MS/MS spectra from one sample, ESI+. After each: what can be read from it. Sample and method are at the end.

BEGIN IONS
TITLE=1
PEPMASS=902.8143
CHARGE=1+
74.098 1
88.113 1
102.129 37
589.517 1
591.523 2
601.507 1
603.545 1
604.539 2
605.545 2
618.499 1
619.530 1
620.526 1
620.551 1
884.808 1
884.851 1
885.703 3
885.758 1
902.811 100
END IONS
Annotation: Ion formula C57H108NO6+; adduct and structure open. tR 9.8 min.

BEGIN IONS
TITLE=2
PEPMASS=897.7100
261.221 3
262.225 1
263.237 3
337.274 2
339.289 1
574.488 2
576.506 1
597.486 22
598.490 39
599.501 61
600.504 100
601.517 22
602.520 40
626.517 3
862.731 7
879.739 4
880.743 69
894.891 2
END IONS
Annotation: Not annotated. tR 9.9 min.

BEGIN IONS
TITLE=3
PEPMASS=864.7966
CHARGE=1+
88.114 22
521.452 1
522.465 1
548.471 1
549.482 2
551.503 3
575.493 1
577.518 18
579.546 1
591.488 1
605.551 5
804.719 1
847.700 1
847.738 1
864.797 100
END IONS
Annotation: The ion is best explained as C54H106NO6+. tR 10.0 min.
Fragment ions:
  551.503 = C35H67O4+
  577.518 = C37H69O4+
  605.551 = C39H73O4+
  864.797 = C54H106NO6+ precursor

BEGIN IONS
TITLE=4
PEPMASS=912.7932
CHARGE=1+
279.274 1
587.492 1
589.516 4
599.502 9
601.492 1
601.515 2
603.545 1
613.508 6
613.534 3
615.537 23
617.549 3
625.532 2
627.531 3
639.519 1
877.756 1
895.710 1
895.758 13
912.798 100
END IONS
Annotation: Ion formula C58H106NO6+; adduct and structure open. tR 10.3 min.
Fragment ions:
  589.516 = C38H69O4+
  599.502 = C39H67O4+
  601.515 = C39H69O4+
  613.508 = C39H67NO4+•
  615.537 = C40H71O4+
  617.549 = C40H73O4+
  627.531 = C41H71O4+
  912.798 = C58H106NO6+ precursor

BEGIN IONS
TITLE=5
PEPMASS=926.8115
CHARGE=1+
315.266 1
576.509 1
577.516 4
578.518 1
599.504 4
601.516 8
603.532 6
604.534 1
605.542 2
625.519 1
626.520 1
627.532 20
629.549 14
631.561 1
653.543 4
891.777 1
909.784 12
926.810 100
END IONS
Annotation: Ion formula C59H108NO6+; adduct and structure open. tR 10.5 min.
Fragment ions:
  577.516 = C37H69O4+
  599.504 = C39H67O4+
  601.516 = C39H69O4+
  603.532 = C39H71O4+
  625.519 = C41H69O4+
  627.532 = C41H71O4+
  629.549 = C41H73O4+
  891.777 = C59H103O5+ (H2O + NH3 lost)
  926.810 = C59H108NO6+ precursor

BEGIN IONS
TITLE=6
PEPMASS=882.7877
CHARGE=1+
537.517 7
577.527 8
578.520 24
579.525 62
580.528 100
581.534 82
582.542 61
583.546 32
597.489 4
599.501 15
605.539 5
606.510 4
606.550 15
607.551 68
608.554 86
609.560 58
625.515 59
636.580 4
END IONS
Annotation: Ion formula C55H105NNaO5+; adduct and structure open. Another ion of the same compound would help confirm this. tR 10.8 min.
Fragment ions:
  582.542 = C36H72NO4+
  599.501 = C37H68NaO4+
  606.550 = C38H72NO4+
  608.554 = C40H73NaO2+•
  609.560 = C40H74NaO2+
  625.515 = C39H70NaO4+

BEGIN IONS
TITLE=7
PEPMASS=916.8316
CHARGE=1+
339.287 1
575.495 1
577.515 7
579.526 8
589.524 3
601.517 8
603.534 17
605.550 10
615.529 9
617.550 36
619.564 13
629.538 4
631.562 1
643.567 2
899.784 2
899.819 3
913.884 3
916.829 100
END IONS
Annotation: Ion formula C58H110NO6+; adduct and structure open. tR 10.9 min.
Fragment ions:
  577.515 = C37H69O4+
  601.517 = C39H69O4+
  603.534 = C39H71O4+
  605.550 = C39H73O4+
  617.550 = C40H73O4+
  619.564 = C40H75O4+
  629.538 = C40H71NO4+•
  643.567 = C42H75O4+
  916.829 = C58H110NO6+ precursor

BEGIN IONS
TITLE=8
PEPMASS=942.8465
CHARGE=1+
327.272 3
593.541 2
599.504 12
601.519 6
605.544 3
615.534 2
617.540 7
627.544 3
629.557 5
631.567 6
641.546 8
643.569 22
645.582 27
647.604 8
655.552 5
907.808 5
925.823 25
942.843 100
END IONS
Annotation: Ion formula C60H112NO6+; adduct and structure open. Likely class: Glycerolipids. tR 10.9 min.
Fragment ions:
  599.504 = C39H67O4+
  601.519 = C39H69O4+
  615.534 = C40H71O4+
  617.540 = C39H71NO4+•
  631.567 = C41H75O4+
  641.546 = C42H73O4+
  643.569 = C42H75O4+
  645.582 = C42H77O4+
  655.552 = C42H73NO4+•
  907.808 = C60H107O5+ (H2O + NH3 lost)
  925.823 = C60H109O6+ (NH3 lost)
  942.843 = C60H112NO6+ precursor

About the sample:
Organism or sample type: Homo sapiens
Treatment: vehicle control (untreated)
Method: positive ion mode
Material: white adipose tissue
Project: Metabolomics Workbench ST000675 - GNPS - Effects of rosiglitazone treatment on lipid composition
Tags: Metabolomics Workbench, ST000675, MS analysis
